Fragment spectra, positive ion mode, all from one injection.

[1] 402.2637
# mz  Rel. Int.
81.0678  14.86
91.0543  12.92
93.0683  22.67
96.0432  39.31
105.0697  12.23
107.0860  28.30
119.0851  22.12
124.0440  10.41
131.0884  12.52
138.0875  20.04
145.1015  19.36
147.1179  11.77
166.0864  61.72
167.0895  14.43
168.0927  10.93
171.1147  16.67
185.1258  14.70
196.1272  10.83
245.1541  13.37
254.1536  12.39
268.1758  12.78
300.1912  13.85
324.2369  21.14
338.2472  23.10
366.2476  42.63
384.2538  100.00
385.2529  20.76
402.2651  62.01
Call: The ion is C24H36NO4+. (p = 0.98). Observed at 3.4 min.
Structure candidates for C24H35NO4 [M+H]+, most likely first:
- Aspochalasin D, CC1=CC2C=C(C)C(C)C3C(CC(C)C)N=C(O)C23C(=O)C=CC(O)C(O)CC1: 0.15
- Aspochalasin M, CC1=CC2C=C(C)C(C)C3C(CC(C)C)NC(=O)C23C(=O)CCC(O)C(=O)CC1: 0.08
- Aspochalasin P, CC1=CC2C=C(C)C(C)C3C(CC(C)C)NC(=O)C23C(=O)CCC(=O)C(O)CC1: 0.08
- Aspergillin PZ, CC1=CC2C3C(CC(=O)C24C(=O)NC(CC(C)C)C4C1C)C1OC3(C)CCC1O: 0.06
- Aspochalasin S, CC1=CC2C=C(C)C(C)C3C(CC(C)C)NC(=O)C23C(=O)CC(O)C(=O)CCC1: 0.05
- none of these: 0.58

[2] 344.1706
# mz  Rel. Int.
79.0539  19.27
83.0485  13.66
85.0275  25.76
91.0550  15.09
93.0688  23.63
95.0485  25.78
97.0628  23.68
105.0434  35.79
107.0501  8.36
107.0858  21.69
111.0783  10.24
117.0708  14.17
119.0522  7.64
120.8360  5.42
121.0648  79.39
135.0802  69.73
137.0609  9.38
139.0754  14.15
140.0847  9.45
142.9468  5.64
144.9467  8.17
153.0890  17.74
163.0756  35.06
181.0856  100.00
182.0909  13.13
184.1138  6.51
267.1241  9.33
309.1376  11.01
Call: The ion is C16H26NO7+. Class: Carboxylic acids and derivatives. (p = 0.99). Observed at 3.0 min.

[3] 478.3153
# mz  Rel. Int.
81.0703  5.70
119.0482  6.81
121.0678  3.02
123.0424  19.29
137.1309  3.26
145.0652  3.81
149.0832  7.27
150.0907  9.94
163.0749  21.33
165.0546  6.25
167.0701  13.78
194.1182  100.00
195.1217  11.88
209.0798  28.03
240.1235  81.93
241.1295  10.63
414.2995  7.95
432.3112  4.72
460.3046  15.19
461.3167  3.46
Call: Likely formula C27H43NO6 ([M+H]+, ion C27H44NO6+). Class: Macrolide lactams. (p = 0.99). Observed at 3.6 min.
Structure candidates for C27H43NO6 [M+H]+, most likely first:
- CCCC(O)CC1CCC(C)CCCCC(=O)N(C)C(Cc2ccc(OCCO)cc2)C(=O)O1: 0.49
- none of these: 0.51

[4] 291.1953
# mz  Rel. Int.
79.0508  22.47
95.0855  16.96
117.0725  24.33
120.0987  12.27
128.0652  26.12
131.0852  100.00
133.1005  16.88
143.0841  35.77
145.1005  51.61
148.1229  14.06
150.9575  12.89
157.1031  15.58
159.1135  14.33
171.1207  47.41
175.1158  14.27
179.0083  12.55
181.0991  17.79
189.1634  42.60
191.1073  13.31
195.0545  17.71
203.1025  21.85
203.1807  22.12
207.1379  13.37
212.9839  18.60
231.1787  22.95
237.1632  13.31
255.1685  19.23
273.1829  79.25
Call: The ion is C18H27O3+. (p = 0.98). Observed at 3.8 min.

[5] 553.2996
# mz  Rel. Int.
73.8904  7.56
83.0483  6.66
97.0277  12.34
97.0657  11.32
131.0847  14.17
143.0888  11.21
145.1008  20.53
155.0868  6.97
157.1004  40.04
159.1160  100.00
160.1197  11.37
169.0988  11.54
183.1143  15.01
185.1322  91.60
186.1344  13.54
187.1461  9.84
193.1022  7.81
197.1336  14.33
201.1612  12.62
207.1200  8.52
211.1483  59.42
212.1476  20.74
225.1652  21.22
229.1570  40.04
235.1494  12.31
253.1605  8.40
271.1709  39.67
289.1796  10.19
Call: The ion is C29H45O10+. (p = 0.98). Observed at 3.2 min.

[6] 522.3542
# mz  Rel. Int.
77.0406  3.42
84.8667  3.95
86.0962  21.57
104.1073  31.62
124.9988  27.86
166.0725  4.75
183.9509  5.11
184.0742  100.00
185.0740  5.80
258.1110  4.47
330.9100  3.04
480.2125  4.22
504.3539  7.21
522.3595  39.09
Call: The ion is C26H53NO7P+. Class: Glycerophospholipids. (p = 1.00). Observed at 4.0 min.

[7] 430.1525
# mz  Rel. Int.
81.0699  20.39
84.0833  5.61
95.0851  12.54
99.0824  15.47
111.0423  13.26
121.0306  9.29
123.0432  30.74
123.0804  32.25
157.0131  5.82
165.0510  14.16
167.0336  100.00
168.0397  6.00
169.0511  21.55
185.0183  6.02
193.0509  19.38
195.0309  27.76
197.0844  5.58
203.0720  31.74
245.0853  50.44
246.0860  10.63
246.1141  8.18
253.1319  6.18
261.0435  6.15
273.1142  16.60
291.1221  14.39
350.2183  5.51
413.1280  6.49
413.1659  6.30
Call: Likely formula C19H24O8S ([M+NH4]+, ion C19H28NO8S+). Class: Macrolides and analogues. (p = 0.93). Observed at 2.6 min.
Structure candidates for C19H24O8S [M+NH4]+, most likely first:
- Sumalarin C, CC1CCCC(SCC(O)C(=O)O)CC(=O)c2c(O)cc(O)cc2CC(=O)O1: 0.30
- none of these: 0.70

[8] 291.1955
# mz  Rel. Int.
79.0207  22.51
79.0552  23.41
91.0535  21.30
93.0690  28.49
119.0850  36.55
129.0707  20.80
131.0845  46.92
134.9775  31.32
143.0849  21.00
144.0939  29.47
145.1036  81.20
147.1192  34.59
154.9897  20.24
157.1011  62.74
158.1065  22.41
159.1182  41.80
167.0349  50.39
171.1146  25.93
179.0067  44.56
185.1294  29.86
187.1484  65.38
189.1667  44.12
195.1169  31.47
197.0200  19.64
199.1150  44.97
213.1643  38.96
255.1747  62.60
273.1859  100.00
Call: The ion is C18H27O3+. (p = 0.99). Observed at 2.8 min.

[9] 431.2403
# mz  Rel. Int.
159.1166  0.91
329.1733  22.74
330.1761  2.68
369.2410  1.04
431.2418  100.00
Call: Mevinic acid, CCC(C)C(=O)OC1CCC=C2C=CC(C)C(CCC(O)CC(O)CC(=O)O)C21 or a close isomer (C23H36O6, [M+Na]+). (p = 1.00). Observed at 3.5 min.
Structure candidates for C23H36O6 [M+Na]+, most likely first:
- Mevinic acid, CCC(C)C(=O)OC1CCC=C2C=CC(C)C(CCC(O)CC(O)CC(=O)O)C21: 0.14
- none of these: 0.86

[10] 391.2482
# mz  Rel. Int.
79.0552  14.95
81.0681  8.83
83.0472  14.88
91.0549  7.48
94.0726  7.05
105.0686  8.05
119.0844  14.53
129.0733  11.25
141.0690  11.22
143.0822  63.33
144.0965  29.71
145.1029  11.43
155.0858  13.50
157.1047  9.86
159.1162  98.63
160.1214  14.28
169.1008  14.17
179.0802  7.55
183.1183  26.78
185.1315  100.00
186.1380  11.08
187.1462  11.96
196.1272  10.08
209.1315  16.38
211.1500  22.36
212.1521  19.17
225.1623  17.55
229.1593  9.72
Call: Mevastatin, CCC(C)C(=O)OC1CCC=C2C=CC(C)C(CCC3CC(O)CC(=O)O3)C21 or a close isomer (C23H34O5, [M+H]+). (p = 0.95). Observed at 3.8 min.
Structure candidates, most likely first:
- Mevastatin, CCC(C)C(=O)OC1CCC=C2C=CC(C)C(CCC3CC(O)CC(=O)O3)C21 as [M+H]+: 0.47
- CCC(C)C(=O)OC1CC(C)C=C2C=CC(C)C(CC3CC(O)CC(=O)O3)C21 as [M+H]+: 0.10
- CCC(C)C(=O)OC1CC(C)C=C2C=CCC(CCC3CC(O)CC(=O)O3)C21 as [M+H]+: 0.07
- Mevinic acid, CCC(C)C(=O)OC1CCC=C2C=CC(C)C(CCC(O)CC(O)CC(=O)O)C21 as [M+H-H2O]+: 0.06
- CCC(C)C(=O)OC1CC(O)C=C2C=CC(C)C(CCC3CCCC(=O)O3)C21 as [M+H]+ (in silico): 0.03
- none of these: 0.27

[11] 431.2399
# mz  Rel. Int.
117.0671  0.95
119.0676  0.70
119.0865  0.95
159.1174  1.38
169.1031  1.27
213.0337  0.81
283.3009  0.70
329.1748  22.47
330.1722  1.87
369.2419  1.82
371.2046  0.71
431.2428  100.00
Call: Mevinic acid, CCC(C)C(=O)OC1CCC=C2C=CC(C)C(CCC(O)CC(O)CC(=O)O)C21 or a close isomer (C23H36O6, [M+Na]+). (p = 0.98). Observed at 3.6 min.
Structure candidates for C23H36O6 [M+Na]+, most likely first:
- Mevinic acid, CCC(C)C(=O)OC1CCC=C2C=CC(C)C(CCC(O)CC(O)CC(=O)O)C21: 0.14
- none of these: 0.86

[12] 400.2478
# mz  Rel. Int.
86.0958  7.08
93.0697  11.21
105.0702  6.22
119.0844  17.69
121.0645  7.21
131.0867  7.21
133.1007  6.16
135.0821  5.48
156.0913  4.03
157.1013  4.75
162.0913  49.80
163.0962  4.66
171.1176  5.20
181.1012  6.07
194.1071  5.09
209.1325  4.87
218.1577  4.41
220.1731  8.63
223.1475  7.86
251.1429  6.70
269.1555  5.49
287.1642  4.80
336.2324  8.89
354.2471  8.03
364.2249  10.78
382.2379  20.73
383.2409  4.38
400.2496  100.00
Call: The ion is C24H34NO4+. Class: Isoindoles and derivatives. (p = 0.98). Observed at 3.3 min.
Structure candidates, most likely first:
- Aspochalasin T, CC1=CC2C=C(C)C(C)C3C(CC(C)C)NC(=O)C23C(=O)CC(O)C(=O)C(O)CC1 as [M+H-H2O]+: 0.43
- Aspochalasin B, CC1=CC2C=C(C)C(C)C3C(CC(C)C)NC(=O)C23C(=O)C=CC(=O)C(O)CC1 as [M+H]+: 0.09
- none of these: 0.48

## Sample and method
Mass spectrometer: Maxis II HD Bruker q-TOF
Run type: standard
Data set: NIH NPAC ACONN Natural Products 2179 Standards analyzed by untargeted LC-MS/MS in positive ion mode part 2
